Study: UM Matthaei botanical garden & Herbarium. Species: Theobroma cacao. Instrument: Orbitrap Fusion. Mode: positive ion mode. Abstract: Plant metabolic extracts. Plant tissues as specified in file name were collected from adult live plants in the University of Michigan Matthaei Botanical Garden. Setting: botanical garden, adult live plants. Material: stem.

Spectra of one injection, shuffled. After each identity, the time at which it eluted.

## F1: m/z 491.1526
205.047 = 1.000 "C9H10NaO4+"; 266.076 = 0.578 "C11H15NaO6+•"; 267.084 = 0.127 "C11H16NaO6+"; 461.141 = 0.039; 491.152 = 0.935 "C22H28NaO11+ precursor"
Assignment: C22H28NaO11+; most likely C22H28O11 as [M+Na]+. No structure assigned. Observed at 245 s.
Ranked candidates for C22H28O11 [M+Na]+: COc1cc(C(=O)C(CO)Oc2c(OC)cc(C(O)C(O)CO)cc2OC)cc(OC)c1O (in silico) (0.19); other (0.81)

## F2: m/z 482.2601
87.045 = 0.059 "C4H7O2+"; 97.028 = 0.077 "C5H5O2+"; 115.039 = 0.235 "C5H7O3+"; 133.050 = 0.260 "C5H9O4+"; 135.117 = 0.107 "C10H15+"; 145.049 = 0.034; 153.127 = 1.000 "C10H17O+"; 335.332 = 0.042
Assignment: C21H40NO11+; most likely C21H36O11 as [M+NH4]+. No structure assigned. Observed at 271 s.
Ranked candidates for C21H36O11 [M+NH4]+: C=CC1(C)CCC(C(C)(C)OC2OC(COC3OCC(O)(CO)C3O)C(O)C(O)C2O)O1 (0.13); CC1(C)C2CCC(O)(COC3OC(COC4OCC(O)(CO)C4O)C(O)C(O)C3O)C1C2 (0.04); CC1(C)OC2(C)CCC1CC2OC1OC(COC2OCC(O)(CO)C2O)C(O)C(O)C1O (0.04); Linalool oxide D 3-[apiosyl-(1->6)-glucoside], C=CC1(C)CCC(OC2OC(COC3OCC(O)(CO)C3O)C(O)C(O)C2O)C(C)(C)O1 (0.04); other (0.75)

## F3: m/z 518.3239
86.097 = 0.073 "C5H12N+"; 104.107 = 0.863 "C5H14NO+"; 184.073 = 1.000 "C5H15NO4P+"; 500.313 = 0.082 "C26H47NO6P+"; 518.324 = 0.291 "C26H49NO7P+ precursor"
Assignment: [M+H]+ of LPC 18:3, C26H48NO7P (rule-based lipid annotation). Observed at 456 s.

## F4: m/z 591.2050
53.906 = 0.033; 82.928 = 0.056; 112.013 = 0.044; 185.042 = 0.130 "C6H10NaO5+"; 201.037 = 0.219 "C6H10NaO6+"; 201.053 = 0.069 "C10H10NaO3+"; 217.045 = 0.045; 219.062 = 0.078 "C10H12NaO4+"
234.086 = 0.145 "C11H15NaO4+•"; 335.372 = 0.075; 335.408 = 0.119; 379.100 = 0.135 "C16H20NaO9+"; 420.965 = 0.047; 528.221 = 0.050; 575.752 = 0.044; 591.205 = 1.000 "C27H36NaO13+ precursor"
Assignment: Ion formula C27H36NaO13+; adduct and structure open. Observed at 272 s.

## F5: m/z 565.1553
295.060 = 0.108 "C17H11O5+"; 307.059 = 0.123 "C18H11O5+"; 325.071 = 0.300 "C18H13O6+"; 337.071 = 0.132 "C19H13O6+"; 349.070 = 0.220; 355.081 = 0.104 "C19H15O7+"; 361.070 = 0.096; 373.069 = 0.049
379.081 = 0.507; 391.081 = 0.526; 397.092 = 0.066; 403.080 = 0.070 "C23H15O7+"; 409.091 = 1.000; 421.091 = 0.071 "C23H17O8+"; 427.102 = 0.998 "C22H19O9+"; 433.091 = 0.168 "C24H17O8+"
439.106 = 0.061; 445.092 = 0.109 "C25H17O8+"; 451.101 = 0.051; 457.108 = 0.116; 463.102 = 0.116 "C25H19O9+"; 475.103 = 0.092 "C26H19O9+"; 481.113 = 0.361 "C25H21O10+"; 493.113 = 0.164 "C26H21O10+"
499.123 = 0.191 "C25H23O11+"; 511.123 = 0.511 "C26H23O11+"; 529.134 = 0.251 "C26H25O12+"; 547.145 = 0.104
Assignment: C26H28O14, seen as [M+H]+. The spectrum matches Isoschaftoside, O=c1cc(-c2ccc(O)cc2)oc2c(C3OC(CO)C(O)C(O)C3O)c(O)c(C3OCC(O)C(O)C3O)c(O)c12 (MSI level 2). The spectrum does not separate it from Schaftoside (O=c1cc(-c2ccc(O)cc2)oc2c(C3OCC(O)C(O)C3O)c(O)c(C3OC(CO)C(O)C(O)C3O)c(O)c12). Observed at 241 s.

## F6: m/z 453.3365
95.086 = 0.238 "C7H11+"; 107.086 = 0.217 "C8H11+"; 109.102 = 0.191 "C8H13+"; 119.086 = 0.223 "C9H11+"; 121.101 = 0.166 "C9H13+"; 133.101 = 0.201 "C10H13+"; 159.117 = 0.189 "C12H15+"; 163.148 = 0.148 "C12H19+"
173.133 = 0.153 "C13H17+"; 175.149 = 0.203 "C13H19+"; 177.164 = 0.207 "C13H21+"; 187.148 = 0.429 "C14H19+"; 189.163 = 0.399 "C14H21+"; 191.144 = 0.191 "C13H19O+"; 191.180 = 0.158 "C14H23+"; 199.148 = 0.149 "C15H19+"
201.164 = 0.811 "C15H21+"; 203.179 = 0.248 "C15H23+"; 205.159 = 0.229 "C14H21O+"; 213.164 = 0.222 "C16H21+"; 215.180 = 0.153 "C16H23+"; 217.159 = 0.222 "C15H21O+"; 219.175 = 0.787 "C15H23O+"; 235.169 = 0.337 "C15H23O2+"
389.319 = 0.159; 407.331 = 1.000 "C29H43O+"; 435.326 = 0.161 "C30H43O2+"; 453.336 = 0.624 "C30H45O3+ precursor"
Assignment: Ion formula C30H45O3+; adduct and structure open. Observed at 446 s.

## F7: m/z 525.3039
82.939 = 0.011; 117.114 = 0.011; 135.074 = 0.011; 145.818 = 0.012; 180.007 = 0.012; 203.052 = 0.339 "C6H12NaO6+"; 275.198 = 0.150 "C16H28NaO2+"; 345.240 = 0.304 "C20H34NaO3+"
345.280 = 0.021 "C23H37O2+"; 347.254 = 0.026; 483.309 = 0.013; 525.303 = 1.000 "C26H46NaO9+ precursor"
Assignment: C26H46NaO9+; most likely C26H46O9 as [M+Na]+. No structure assigned. Observed at 334 s.

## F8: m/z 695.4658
67.055 = 0.095 "C5H7+"; 69.071 = 0.100 "C5H9+"; 81.070 = 0.126 "C6H9+"; 93.071 = 0.063; 95.086 = 0.161 "C7H11+"; 107.086 = 0.101 "C8H11+"; 109.101 = 0.068 "C8H13+"; 119.086 = 0.082 "C9H11+"
119.836 = 0.075; 121.102 = 0.099 "C9H13+"; 135.117 = 0.102 "C10H15+"; 149.132 = 0.101 "C11H17+"; 159.117 = 0.103 "C12H15+"; 193.908 = 0.067; 214.822 = 0.078; 243.209 = 0.083
261.221 = 0.222 "C18H29O+"; 263.237 = 0.077 "C18H31O+"; 317.251 = 0.084; 335.651 = 0.084; 337.271 = 0.126; 423.405 = 0.086; 453.679 = 0.078; 541.454 = 0.095
597.487 = 1.000 "C39H65O4+"; 623.680 = 0.084; 683.684 = 0.074
Assignment: C39H68O8P+; most likely C39H67O8P as [M+H]+. No structure assigned. Observed at 447 s.

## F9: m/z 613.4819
67.055 = 0.073 "C5H7+"; 69.071 = 0.046 "C5H9+"; 81.070 = 0.122 "C6H9+"; 93.070 = 0.058 "C7H9+"; 95.086 = 0.158 "C7H11+"; 107.086 = 0.069 "C8H11+"; 109.101 = 0.128 "C8H13+"; 121.101 = 0.089 "C9H13+"
123.117 = 0.076 "C9H15+"; 133.101 = 0.074 "C10H13+"; 135.117 = 0.093 "C10H15+"; 145.101 = 0.060 "C11H13+"; 147.117 = 0.070 "C11H15+"; 149.132 = 0.070 "C11H17+"; 159.117 = 0.074 "C12H15+"; 161.132 = 0.083 "C12H17+"
163.148 = 0.051 "C12H19+"; 173.132 = 0.054 "C13H17+"; 243.210 = 0.041 "C18H27+"; 259.206 = 0.104 "C18H27O+"; 261.221 = 0.154 "C18H29O+"; 333.242 = 0.080 "C21H33O3+"; 335.258 = 0.252 "C21H35O3+"; 337.273 = 0.122 "C21H37O3+"
521.435 = 0.070 "C36H57O2+"; 539.447 = 0.045 "C36H59O3+"; 595.473 = 0.160 "C39H63O4+"; 613.482 = 1.000 "C39H65O5+ precursor"
Assignment: Ion formula C39H65O5+; adduct and structure open. Observed at 463 s.

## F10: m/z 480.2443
71.050 = 0.047 "C4H7O+"; 81.070 = 0.202 "C6H9+"; 93.070 = 0.098 "C7H9+"; 97.029 = 0.077 "C5H5O2+"; 107.086 = 0.104 "C8H11+"; 115.039 = 0.073 "C5H7O3+"; 133.050 = 0.100 "C5H9O4+"; 135.117 = 0.455 "C10H15+"
153.127 = 1.000 "C10H17O+"; 161.044 = 0.187 "C6H9O5+"; 181.123 = 0.150 "C11H17O2+"; 193.120 = 0.054; 229.071 = 0.040 "C10H13O6+"; 285.170 = 0.035; 355.174 = 0.042 "C18H27O7+"
Assignment: C21H38NO11+; most likely C21H34O11 as [M+NH4]+. No structure assigned. Observed at 283 s.

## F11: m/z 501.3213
52.942 = 0.378; 82.929 = 0.442; 154.898 = 0.528; 173.132 = 0.718 "C13H17+"; 175.148 = 1.000 "C13H19+"; 437.306 = 0.660 "C29H41O3+"; 483.312 = 0.756 "C30H43O5+"
Assignment: Ion formula C30H45O6+; adduct and structure open. Observed at 299 s.
